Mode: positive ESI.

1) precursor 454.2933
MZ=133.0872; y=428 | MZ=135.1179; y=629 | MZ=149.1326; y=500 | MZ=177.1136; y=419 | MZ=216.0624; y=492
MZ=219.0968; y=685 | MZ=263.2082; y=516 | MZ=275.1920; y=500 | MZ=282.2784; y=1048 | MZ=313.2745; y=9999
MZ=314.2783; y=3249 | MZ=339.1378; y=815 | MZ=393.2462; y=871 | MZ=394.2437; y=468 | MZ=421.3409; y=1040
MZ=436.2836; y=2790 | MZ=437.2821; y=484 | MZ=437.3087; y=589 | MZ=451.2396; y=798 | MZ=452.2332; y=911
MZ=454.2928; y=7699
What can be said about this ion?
[M+H]+ of LPE 16:0, C21H44NO7P (rule-based lipid annotation). tR 5.9 min.
Assigned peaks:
  454.2928 precursor
  436.2836 C21H43NO6P+ (H2O lost)
  313.2745 C19H37O3+ (C2H8NO4P lost)
  282.2784 C18H36NO+ (C3H9O6P lost)
  216.0624 C5H15NO6P+
  149.1326 C11H17+
  135.1179 C10H15+

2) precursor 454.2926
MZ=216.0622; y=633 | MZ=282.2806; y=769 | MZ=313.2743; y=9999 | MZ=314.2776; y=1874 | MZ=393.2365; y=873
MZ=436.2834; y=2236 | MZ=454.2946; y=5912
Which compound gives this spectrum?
Fragments are those of a lysophosphatidylethanolamine. Mass fits LPE 16:0, C21H44NO7P, as [M+H]+. tR 5.9 min.
Assigned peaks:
  454.2946 precursor
  436.2834 C21H43NO6P+ (H2O lost)
  313.2743 C19H37O3+ (C2H8NO4P lost)
  282.2806 C18H36NO+ (C3H9O6P lost)

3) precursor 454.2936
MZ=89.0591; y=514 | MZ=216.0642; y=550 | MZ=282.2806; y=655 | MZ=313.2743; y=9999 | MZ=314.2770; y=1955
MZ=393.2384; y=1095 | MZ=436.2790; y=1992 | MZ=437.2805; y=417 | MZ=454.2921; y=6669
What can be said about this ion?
Level 3: LPE 16:0 | C21H44NO7P | [M+H]+. tR 5.9 min.
Assigned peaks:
  454.2921 precursor
  393.2384 C19H38O6P+ (C2H7NO lost)
  313.2743 C19H37O3+ (C2H8NO4P lost)
  282.2806 C18H36NO+ (C3H9O6P lost)
  216.0642 C5H15NO6P+
  89.0591 C4H9O2+

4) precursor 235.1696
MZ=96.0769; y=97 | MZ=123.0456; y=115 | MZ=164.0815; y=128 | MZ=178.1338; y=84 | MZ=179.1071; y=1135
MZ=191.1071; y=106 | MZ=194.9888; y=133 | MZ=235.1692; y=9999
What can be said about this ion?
Ion C15H23O2+, likely [M+H]+ of C15H22O2; structure open. (p = 0.91). tR 6.0 min.
Assigned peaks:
  235.1692 precursor
  191.1071 C12H15O2+ (C3H8 lost)
  179.1071 C11H15O2+ (C4H8 lost)
Ranked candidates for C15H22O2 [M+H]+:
  0.20 butyl 4-tert-butylbenzoate, CCCCOC(=O)c1ccc(C(C)(C)C)cc1
  0.09 2-methylpropyl 4-butan-2-ylbenzoate, CCC(C)c1ccc(C(=O)OCC(C)C)cc1
  0.04 butyl 4-(2-methylpropyl)benzoate, CCCCOC(=O)c1ccc(CC(C)C)cc1
  0.04 2-methylpropyl 4-tert-butylbenzoate, CC(C)COC(=O)c1ccc(C(C)(C)C)cc1
  0.63 not listed

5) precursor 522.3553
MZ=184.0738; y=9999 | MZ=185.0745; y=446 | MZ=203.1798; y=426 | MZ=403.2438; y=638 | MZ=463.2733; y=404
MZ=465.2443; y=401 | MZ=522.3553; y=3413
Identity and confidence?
Composition C26H53NO7P+; not identified further. Class: Glycerophospholipids. (p = 1.00). tR 6.0 min.
Assigned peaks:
  522.3553 precursor
  203.1798 C15H23+
  184.0738 C5H15NO4P+

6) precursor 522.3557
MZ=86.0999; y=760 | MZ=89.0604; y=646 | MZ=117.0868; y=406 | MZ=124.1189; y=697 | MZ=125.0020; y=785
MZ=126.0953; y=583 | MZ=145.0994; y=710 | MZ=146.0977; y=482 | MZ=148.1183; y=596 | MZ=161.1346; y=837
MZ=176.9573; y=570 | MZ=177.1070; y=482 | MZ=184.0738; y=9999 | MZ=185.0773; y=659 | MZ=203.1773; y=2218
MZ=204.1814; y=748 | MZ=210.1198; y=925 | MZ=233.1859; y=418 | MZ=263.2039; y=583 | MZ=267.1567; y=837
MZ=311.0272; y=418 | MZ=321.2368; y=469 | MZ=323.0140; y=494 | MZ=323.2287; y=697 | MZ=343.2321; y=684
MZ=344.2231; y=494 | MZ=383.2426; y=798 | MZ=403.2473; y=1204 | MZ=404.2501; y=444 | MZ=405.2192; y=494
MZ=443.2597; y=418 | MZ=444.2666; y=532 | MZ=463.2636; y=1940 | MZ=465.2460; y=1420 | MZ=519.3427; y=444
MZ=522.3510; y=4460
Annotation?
Composition C26H53NO7P+; not identified further. Class: Glycerophospholipids. (p = 0.98). tR 6.0 min.
Assigned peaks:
  522.3510 precursor
  184.0738 C5H15NO4P+

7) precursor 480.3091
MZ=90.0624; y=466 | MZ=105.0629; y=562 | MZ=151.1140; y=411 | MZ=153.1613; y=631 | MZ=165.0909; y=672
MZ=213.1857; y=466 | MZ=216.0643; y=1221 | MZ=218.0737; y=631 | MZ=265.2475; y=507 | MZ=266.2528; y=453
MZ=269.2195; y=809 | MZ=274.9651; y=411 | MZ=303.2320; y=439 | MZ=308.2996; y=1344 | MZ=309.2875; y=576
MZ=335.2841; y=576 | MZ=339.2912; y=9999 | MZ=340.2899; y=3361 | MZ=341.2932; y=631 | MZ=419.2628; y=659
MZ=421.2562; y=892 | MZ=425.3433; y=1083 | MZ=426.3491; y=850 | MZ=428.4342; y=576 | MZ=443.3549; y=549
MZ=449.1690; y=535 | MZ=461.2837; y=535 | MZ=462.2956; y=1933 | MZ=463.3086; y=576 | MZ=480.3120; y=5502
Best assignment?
LPE 18:1, C23H46NO7P, [M+H]+; lysophosphatidylethanolamine by its class-specific fragments. tR 6.0 min.
Assigned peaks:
  480.3120 precursor
  339.2912 C21H39O3+ (C2H8NO4P lost)
  303.2320 C20H31O2+ (C3H16NO5P lost)
  216.0643 C5H15NO6P+
  213.1857 C13H25O2+
  165.0909 C10H13O2+

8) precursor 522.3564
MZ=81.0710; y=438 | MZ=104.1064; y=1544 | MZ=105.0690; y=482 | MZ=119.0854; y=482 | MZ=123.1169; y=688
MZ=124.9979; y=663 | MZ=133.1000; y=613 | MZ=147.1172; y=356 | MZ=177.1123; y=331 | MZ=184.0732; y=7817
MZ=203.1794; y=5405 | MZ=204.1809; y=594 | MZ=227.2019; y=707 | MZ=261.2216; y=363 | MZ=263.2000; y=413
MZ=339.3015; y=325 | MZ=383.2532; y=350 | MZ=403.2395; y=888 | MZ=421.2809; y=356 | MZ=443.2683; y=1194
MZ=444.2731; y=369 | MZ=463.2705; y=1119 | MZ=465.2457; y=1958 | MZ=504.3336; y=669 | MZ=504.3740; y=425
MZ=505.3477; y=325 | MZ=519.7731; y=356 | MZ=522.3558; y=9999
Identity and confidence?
[M+H]+ of LPC 18:1, C26H52NO7P (rule-based lipid annotation). Double-bond position and branching are not determined. tR 6.1 min.
Assigned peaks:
  522.3558 precursor
  263.2000 C17H27O2+
  261.2216 C18H29O+
  203.1794 C15H23+
  184.0732 C5H15NO4P+
  147.1172 C11H15+
  123.1169 C9H15+
  119.0854 C9H11+
  105.0690 C8H9+
  104.1064 C5H14NO+

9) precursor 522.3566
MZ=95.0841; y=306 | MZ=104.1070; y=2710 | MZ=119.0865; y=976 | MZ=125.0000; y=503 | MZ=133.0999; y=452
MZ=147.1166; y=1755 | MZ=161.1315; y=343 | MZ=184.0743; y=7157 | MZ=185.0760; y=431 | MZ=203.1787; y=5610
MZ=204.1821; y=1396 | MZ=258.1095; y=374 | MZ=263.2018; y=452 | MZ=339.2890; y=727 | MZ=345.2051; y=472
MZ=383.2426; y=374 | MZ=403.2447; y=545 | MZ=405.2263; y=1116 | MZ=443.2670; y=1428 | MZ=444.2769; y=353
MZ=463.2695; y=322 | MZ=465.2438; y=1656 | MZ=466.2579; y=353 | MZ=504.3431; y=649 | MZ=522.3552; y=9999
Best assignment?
Lipid: LPC 18:1 (C26H52NO7P, [M+H]+). The chain is known only by its carbons and double bonds. tR 6.1 min.
Assigned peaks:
  522.3552 precursor
  504.3431 C26H51NO6P+ (H2O lost)
  345.2051 C14H34O7P+ (C12H19N lost)
  339.2890 C21H39O3+ (C5H14NO4P lost)
  263.2018 C17H27O2+
  258.1095 C8H21NO6P+
  203.1787 C15H23+
  184.0743 C5H15NO4P+
  147.1166 C11H15+
  125.0000 C2H6O4P+
  119.0865 C9H11+
  104.1070 C5H14NO+

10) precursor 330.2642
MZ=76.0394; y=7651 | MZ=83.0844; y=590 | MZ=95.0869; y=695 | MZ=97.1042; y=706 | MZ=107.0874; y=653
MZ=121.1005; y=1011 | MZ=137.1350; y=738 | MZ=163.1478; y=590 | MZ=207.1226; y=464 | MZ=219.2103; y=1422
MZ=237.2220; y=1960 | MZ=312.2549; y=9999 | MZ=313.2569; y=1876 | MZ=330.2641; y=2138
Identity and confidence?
[M+H]+ of C18H35NO4. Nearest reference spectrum 3-hydroxyhexadecanoyl glycine, C(CCCCCCC)CCCCCC(O)CC(=O)NCC(=O)O; the fit is partial, so an isomer is as likely. Chain isomers are possible. tR 6.1 min.
Assigned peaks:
  330.2641 precursor
  312.2549 C18H34NO3+ (H2O lost)
  237.2220 C16H29O+ (C2H7NO3 lost)
  219.2103 C16H27+ (C2H9NO4 lost)
  163.1478 C12H19+ (C6H17NO4 lost)
  121.1005 C9H13+
  76.0394 C2H6NO2+

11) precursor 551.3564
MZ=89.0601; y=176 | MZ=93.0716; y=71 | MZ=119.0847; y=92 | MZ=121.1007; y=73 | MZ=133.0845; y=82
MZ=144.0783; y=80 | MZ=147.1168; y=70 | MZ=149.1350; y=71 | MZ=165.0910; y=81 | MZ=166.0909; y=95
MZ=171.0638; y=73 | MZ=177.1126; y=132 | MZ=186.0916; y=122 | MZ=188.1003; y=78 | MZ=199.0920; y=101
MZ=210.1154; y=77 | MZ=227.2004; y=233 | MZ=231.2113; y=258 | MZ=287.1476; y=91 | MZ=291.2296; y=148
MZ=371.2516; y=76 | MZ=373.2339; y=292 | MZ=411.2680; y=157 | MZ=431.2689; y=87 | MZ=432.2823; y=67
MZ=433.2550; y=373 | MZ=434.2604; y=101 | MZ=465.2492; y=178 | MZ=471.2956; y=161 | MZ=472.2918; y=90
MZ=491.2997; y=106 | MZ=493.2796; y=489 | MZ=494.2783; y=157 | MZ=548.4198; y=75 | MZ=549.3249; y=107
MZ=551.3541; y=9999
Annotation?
Composition C29H52NaO8+; not identified further. This ion alone may not settle the call. (p = 0.91). tR 6.5 min.
Assigned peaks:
  551.3541 precursor
  493.2796 C25H42NaO8+ (C4H10 lost)
  491.2997 C26H44NaO7+ (C3H8O lost)
  471.2956 C25H43O8+ (C4H9Na lost)
  433.2550 C23H38NaO6+ (C6H14O2 lost)
  373.2339 C21H34NaO4+ (C8H18O4 lost)
  291.2296 C17H32NaO2+
  287.1476 C12H24NaO6+
  231.2113 C17H27+
  227.2004 C14H27O2+
  171.0638 C6H12NaO4+
  165.0910 C10H13O2+
  147.1168 C11H15+
  121.1007 C9H13+
  119.0847 C9H11+

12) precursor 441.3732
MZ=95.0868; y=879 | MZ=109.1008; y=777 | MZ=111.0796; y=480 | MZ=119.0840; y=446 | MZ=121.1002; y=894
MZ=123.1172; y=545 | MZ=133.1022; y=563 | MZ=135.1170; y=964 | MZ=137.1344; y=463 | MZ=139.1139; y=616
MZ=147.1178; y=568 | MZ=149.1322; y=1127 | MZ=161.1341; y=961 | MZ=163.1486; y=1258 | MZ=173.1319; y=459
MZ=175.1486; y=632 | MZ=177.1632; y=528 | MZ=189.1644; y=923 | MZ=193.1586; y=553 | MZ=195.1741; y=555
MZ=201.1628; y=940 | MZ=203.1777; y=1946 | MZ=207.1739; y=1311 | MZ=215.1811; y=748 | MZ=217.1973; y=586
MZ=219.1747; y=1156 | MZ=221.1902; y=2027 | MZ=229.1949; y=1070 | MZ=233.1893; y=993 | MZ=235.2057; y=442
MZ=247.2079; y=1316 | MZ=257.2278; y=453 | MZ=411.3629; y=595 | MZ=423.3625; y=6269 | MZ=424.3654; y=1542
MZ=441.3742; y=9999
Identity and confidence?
Composition C30H49O2+; not identified further. (p = 1.00). tR 6.7 min.
Assigned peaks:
  441.3742 precursor
  423.3625 C30H47O+ (H2O lost)
  411.3629 C29H47O+ (CH2O lost)
  257.2278 C19H29+ (C11H20O2 lost)
  235.2057 C16H27O+
  233.1893 C16H25O+
  229.1949 C17H25+
  221.1902 C15H25O+
  219.1747 C15H23O+
  207.1739 C14H23O+
  195.1741 C13H23O+
  193.1586 C13H21O+
  189.1644 C14H21+
  177.1632 C13H21+
  175.1486 C13H19+
  173.1319 C13H17+
  163.1486 C12H19+
  149.1322 C11H17+
  147.1178 C11H15+
  135.1170 C10H15+
  123.1172 C9H15+
  111.0796 C7H11O+
  109.1008 C8H13+

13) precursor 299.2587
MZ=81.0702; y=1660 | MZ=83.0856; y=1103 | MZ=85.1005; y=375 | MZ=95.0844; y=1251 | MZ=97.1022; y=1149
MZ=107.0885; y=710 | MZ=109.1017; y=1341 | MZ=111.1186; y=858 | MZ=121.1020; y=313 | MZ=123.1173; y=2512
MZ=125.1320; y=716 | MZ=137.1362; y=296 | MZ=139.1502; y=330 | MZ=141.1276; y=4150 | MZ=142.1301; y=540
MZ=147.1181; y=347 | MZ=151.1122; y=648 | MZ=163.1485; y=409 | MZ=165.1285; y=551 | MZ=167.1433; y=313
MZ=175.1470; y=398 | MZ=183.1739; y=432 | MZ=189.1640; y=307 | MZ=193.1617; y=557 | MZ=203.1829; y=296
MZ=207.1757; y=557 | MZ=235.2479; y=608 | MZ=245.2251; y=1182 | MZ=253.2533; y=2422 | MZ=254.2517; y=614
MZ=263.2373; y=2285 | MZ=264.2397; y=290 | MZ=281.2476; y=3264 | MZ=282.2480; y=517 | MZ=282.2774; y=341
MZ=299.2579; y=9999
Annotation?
Composition C18H35O3+; not identified further. (p = 1.00). tR 6.7 min.
Assigned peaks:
  299.2579 precursor
  281.2476 C18H33O2+ (H2O lost)
  263.2373 C18H31O+ (2 H2O lost)
  253.2533 C17H33O+ (CH2O2 lost)
  183.1739 C12H23O+ (C6H12O2 lost)
  167.1433 C11H19O+ (C7H16O2 lost)
  163.1485 C12H19+ (C6H16O3 lost)
  151.1122 C10H15O+ (C8H20O2 lost)
  141.1276 C9H17O+ (C9H18O2 lost)
  125.1320 C9H17+ (C9H18O3 lost)
  123.1173 C9H15+ (C9H20O3 lost)
  121.1020 C9H13+ (C9H22O3 lost)
  109.1017 C8H13+ (C10H22O3 lost)
  97.1022 C7H13+
  85.1005 C6H13+
  83.0856 C6H11+
  81.0702 C6H9+

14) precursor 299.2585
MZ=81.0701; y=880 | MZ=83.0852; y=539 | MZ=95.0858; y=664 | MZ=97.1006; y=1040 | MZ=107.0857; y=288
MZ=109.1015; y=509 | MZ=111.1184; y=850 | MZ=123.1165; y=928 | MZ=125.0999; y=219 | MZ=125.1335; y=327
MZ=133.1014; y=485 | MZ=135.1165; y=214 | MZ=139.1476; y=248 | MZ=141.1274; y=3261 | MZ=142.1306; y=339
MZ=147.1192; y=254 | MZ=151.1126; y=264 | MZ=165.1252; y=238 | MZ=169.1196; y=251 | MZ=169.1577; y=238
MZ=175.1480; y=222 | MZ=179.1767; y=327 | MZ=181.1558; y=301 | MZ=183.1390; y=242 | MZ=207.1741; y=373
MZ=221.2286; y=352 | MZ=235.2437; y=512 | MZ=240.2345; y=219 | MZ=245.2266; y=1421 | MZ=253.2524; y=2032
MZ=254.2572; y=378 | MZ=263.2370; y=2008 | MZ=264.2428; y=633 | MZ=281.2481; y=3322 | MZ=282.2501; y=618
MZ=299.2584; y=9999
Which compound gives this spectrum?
Composition C18H35O3+; not identified further. Class: Fatty Acyls. (p = 1.00). tR 6.7 min.
Assigned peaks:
  299.2584 precursor
  281.2481 C18H33O2+ (H2O lost)
  263.2370 C18H31O+ (2 H2O lost)
  253.2524 C17H33O+ (CH2O2 lost)
  245.2266 C18H29+ (3 H2O lost)
  183.1390 C11H19O2+ (C7H16O lost)
  151.1126 C10H15O+ (C8H20O2 lost)
  141.1274 C9H17O+ (C9H18O2 lost)
  139.1476 C10H19+ (C8H16O3 lost)
  135.1165 C10H15+ (C8H20O3 lost)
  125.1335 C9H17+ (C9H18O3 lost)
  123.1165 C9H15+ (C9H20O3 lost)
  109.1015 C8H13+ (C10H22O3 lost)
  107.0857 C8H11+ (C10H24O3 lost)
  97.1006 C7H13+
  95.0858 C7H11+
  83.0852 C6H11+
  81.0701 C6H9+

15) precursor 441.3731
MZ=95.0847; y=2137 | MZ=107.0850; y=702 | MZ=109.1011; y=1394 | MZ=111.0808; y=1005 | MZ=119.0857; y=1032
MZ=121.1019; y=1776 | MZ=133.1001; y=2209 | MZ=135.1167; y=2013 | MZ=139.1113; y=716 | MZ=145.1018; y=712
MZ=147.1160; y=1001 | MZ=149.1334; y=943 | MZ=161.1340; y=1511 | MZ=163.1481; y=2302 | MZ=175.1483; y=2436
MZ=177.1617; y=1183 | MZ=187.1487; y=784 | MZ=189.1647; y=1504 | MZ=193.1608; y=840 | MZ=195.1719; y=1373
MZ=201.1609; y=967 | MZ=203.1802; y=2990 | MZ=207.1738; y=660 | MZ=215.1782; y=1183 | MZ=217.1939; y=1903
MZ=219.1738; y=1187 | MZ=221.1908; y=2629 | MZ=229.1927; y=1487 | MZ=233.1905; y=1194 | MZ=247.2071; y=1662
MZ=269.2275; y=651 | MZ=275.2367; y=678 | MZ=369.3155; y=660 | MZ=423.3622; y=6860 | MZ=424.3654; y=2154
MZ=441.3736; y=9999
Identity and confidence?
Composition C30H49O2+; not identified further. (p = 1.00). tR 6.7 min.
Assigned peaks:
  441.3736 precursor
  423.3622 C30H47O+ (H2O lost)
  369.3155 C26H41O+ (C4H8O lost)
  275.2367 C19H31O+ (C11H18O lost)
  269.2275 C20H29+ (C10H20O2 lost)
  247.2071 C17H27O+ (C13H22O lost)
  233.1905 C16H25O+
  221.1908 C15H25O+
  219.1738 C15H23O+
  207.1738 C14H23O+
  203.1802 C15H23+
  189.1647 C14H21+
  187.1487 C14H19+
  175.1483 C13H19+
  163.1481 C12H19+
  149.1334 C11H17+
  147.1160 C11H15+
  145.1018 C11H13+
  139.1113 C9H15O+
  135.1167 C10H15+
  121.1019 C9H13+
  119.0857 C9H11+
  111.0808 C7H11O+
  109.1011 C8H13+
  107.0850 C8H11+
  95.0847 C7H11+

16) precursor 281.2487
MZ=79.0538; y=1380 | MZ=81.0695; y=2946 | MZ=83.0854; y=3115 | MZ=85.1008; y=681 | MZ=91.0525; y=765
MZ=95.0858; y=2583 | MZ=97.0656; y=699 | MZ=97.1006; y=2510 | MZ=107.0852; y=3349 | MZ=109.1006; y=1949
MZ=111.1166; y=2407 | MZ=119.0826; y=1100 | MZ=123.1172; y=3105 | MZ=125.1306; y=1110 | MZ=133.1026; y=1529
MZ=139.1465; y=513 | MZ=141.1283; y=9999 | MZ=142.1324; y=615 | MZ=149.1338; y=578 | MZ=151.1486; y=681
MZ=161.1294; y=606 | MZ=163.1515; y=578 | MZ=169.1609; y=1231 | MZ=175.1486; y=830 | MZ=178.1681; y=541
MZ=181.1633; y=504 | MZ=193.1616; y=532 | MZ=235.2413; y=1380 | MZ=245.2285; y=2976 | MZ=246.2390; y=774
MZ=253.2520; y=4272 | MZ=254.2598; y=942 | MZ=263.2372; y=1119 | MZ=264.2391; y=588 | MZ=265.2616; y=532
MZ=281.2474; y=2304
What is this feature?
Composition C18H33O2+; not identified further. (p = 1.00). tR 6.7 min.
Assigned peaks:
  281.2474 precursor
  263.2372 C18H31O+ (H2O lost)
  253.2520 C17H33O+ (CO lost)
  235.2413 C17H31+ (CH2O2 lost)
  151.1486 C11H19+ (C7H14O2 lost)
  141.1283 C9H17O+ (C9H16O lost)
  123.1172 C9H15+ (C9H18O2 lost)
  111.1166 C8H15+ (C10H18O2 lost)
  109.1006 C8H13+ (C10H20O2 lost)
  107.0852 C8H11+ (C10H22O2 lost)
  97.1006 C7H13+ (C11H20O2 lost)
  97.0656 C6H9O+ (C12H24O lost)
  95.0858 C7H11+ (C11H22O2 lost)
  85.1008 C6H13+ (C12H20O2 lost)
  83.0854 C6H11+ (C12H22O2 lost)
  81.0695 C6H9+
  79.0538 C6H7+

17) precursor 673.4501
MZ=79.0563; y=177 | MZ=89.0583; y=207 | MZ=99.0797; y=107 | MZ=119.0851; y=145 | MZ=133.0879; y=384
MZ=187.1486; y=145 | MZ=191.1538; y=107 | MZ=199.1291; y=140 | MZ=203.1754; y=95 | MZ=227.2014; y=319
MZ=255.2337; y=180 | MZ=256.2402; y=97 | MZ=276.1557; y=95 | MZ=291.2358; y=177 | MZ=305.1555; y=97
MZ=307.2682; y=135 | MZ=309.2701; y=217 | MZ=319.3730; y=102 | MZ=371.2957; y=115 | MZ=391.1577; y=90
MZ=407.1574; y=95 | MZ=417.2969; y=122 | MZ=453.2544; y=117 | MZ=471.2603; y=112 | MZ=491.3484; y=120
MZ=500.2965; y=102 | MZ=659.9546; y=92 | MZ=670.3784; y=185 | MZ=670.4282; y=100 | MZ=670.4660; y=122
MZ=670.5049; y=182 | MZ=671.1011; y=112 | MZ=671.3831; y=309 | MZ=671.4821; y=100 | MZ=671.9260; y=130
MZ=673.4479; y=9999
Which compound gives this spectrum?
Not annotated. tR 6.7 min.

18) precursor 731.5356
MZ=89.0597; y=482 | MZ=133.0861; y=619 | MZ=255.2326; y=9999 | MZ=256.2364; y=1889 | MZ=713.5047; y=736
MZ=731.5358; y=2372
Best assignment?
No confident match or formula. tR 6.9 min.

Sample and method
Organism: Homo sapiens
Acquired on: maXis
Study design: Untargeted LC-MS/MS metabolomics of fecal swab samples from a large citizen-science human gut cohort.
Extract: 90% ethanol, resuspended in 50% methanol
Clinical group: healthy
Material: feces
Title: AmericanGut3K dataset
